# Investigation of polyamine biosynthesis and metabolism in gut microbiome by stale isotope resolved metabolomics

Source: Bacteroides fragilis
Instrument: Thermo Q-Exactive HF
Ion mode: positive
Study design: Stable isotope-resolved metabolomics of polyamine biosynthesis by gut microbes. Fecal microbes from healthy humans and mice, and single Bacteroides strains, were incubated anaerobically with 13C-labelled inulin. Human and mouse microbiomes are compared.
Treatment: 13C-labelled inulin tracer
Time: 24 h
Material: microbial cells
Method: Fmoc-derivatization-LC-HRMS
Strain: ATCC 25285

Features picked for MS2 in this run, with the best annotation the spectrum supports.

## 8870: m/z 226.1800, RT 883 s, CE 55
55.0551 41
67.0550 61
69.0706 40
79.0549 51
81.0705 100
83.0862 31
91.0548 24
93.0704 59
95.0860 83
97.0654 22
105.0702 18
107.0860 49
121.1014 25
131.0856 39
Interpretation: The ion is C13H24NO2+. Confidence 1.00.
Assigned peaks: 55.0551 = C4H7+; 67.0550 = C5H7+; 69.0706 = C5H9+; 79.0549 = C6H7+; 81.0705 = C6H9+; 83.0862 = C6H11+; 91.0548 = C7H7+; 93.0704 = C7H9+; 95.0860 = C7H11+; 97.0654 = C6H9O+; 105.0702 = C8H9+; 107.0860 = C8H11+; 121.1014 = C9H13+; 131.0856 = C10H11+ loss of C3H13NO2

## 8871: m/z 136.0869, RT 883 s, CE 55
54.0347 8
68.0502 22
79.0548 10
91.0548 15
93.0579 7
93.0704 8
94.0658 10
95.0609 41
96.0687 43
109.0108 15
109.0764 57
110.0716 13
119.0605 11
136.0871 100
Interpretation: The ion is C7H10N3+. Confidence 1.00.
Assigned peaks: 54.0347 = C3H4N+ loss of C4H6N2; 68.0502 = C4H6N+ loss of C3H4N2; 79.0548 = C6H7+ loss of CH3N3; 93.0579 = C6H7N+•; 94.0658 = C6H8N+ loss of CH2N2; 95.0609 = C5H7N2+ loss of C2H3N; 109.0764 = C6H9N2+ loss of HCN; 110.0716 = C5H8N3+ loss of C2H2; 119.0605 = C7H7N2+ loss of NH3; 136.0871 = precursor

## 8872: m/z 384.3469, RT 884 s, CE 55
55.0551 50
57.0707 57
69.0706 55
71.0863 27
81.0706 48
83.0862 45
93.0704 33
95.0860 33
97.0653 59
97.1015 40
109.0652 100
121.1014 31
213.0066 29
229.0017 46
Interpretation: The ion is C23H46NO3+. Confidence 1.00.
Assigned peaks: 55.0551 = C4H7+; 57.0707 = C4H9+; 69.0706 = C5H9+; 71.0863 = C5H11+; 81.0706 = C6H9+; 83.0862 = C6H11+; 93.0704 = C7H9+; 95.0860 = C7H11+; 97.0653 = C6H9O+; 97.1015 = C7H13+; 109.0652 = C7H9O+; 121.1014 = C9H13+

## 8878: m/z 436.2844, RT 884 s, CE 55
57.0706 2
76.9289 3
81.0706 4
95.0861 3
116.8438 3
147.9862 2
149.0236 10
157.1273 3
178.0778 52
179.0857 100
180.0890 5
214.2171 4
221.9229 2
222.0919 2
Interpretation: The ion is C28H38NO3+. Confidence 0.99.
Assigned peaks: 149.0236 = C8H5O3+; 178.0778 = C14H10+•; 179.0857 = C14H11+

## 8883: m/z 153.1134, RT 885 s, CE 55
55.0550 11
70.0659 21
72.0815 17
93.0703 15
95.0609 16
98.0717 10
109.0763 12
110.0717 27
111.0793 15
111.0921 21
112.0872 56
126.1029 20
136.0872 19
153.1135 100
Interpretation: The ion is C7H13N4+. Confidence 0.99.
Assigned peaks: 55.0550 = C4H7+ loss of C3H6N4; 70.0659 = C4H8N+ loss of C3H5N3; 72.0815 = C4H10N+ loss of C3H3N3; 95.0609 = C5H7N2+ loss of C2H6N2; 98.0717 = C4H8N3+ loss of C3H5N; 109.0763 = C6H9N2+ loss of CH4N2; 110.0717 = C5H8N3+ loss of C2H5N; 111.0921 = C6H11N2+ loss of CH2N2; 112.0872 = C5H10N3+ loss of C2H3N; 126.1029 = C6H12N3+ loss of HCN; 136.0872 = C7H10N3+ loss of NH3; 153.1135 = precursor

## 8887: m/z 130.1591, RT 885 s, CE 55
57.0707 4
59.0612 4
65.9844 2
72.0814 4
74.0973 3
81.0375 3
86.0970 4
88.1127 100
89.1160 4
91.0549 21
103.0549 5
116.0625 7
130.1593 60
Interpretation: The ion is C8H20N+. Confidence 1.00.
Assigned peaks: 72.0814 = C4H10N+ loss of C4H10; 86.0970 = C5H12N+ loss of C3H8; 88.1127 = C5H14N+ loss of C3H6; 130.1593 = precursor

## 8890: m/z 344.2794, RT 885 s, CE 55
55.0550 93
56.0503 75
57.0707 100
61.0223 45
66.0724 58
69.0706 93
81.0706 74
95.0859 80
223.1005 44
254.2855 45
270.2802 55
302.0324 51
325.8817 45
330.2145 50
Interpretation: The ion is C19H38NO4+. Confidence 0.92.
Assigned peaks: 55.0550 = C4H7+; 56.0503 = C3H6N+; 57.0707 = C4H9+; 69.0706 = C5H9+; 81.0706 = C6H9+; 95.0859 = C7H11+; 254.2855 = C17H36N+ loss of C2H2O4; 270.2802 = C17H36NO+ loss of C2H2O3

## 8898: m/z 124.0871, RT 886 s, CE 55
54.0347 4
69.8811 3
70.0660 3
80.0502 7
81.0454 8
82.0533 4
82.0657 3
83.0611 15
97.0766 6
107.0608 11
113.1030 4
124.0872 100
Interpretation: The ion is C6H10N3+. Confidence 1.00.
Assigned peaks: 54.0347 = C3H4N+ loss of C3H6N2; 70.0660 = C4H8N+ loss of C2H2N2; 80.0502 = C5H6N+ loss of CH4N2; 81.0454 = C4H5N2+ loss of C2H5N; 82.0657 = C5H8N+ loss of CH2N2; 83.0611 = C4H7N2+ loss of C2H3N; 97.0766 = C5H9N2+ loss of HCN; 107.0608 = C6H7N2+ loss of NH3; 124.0872 = precursor
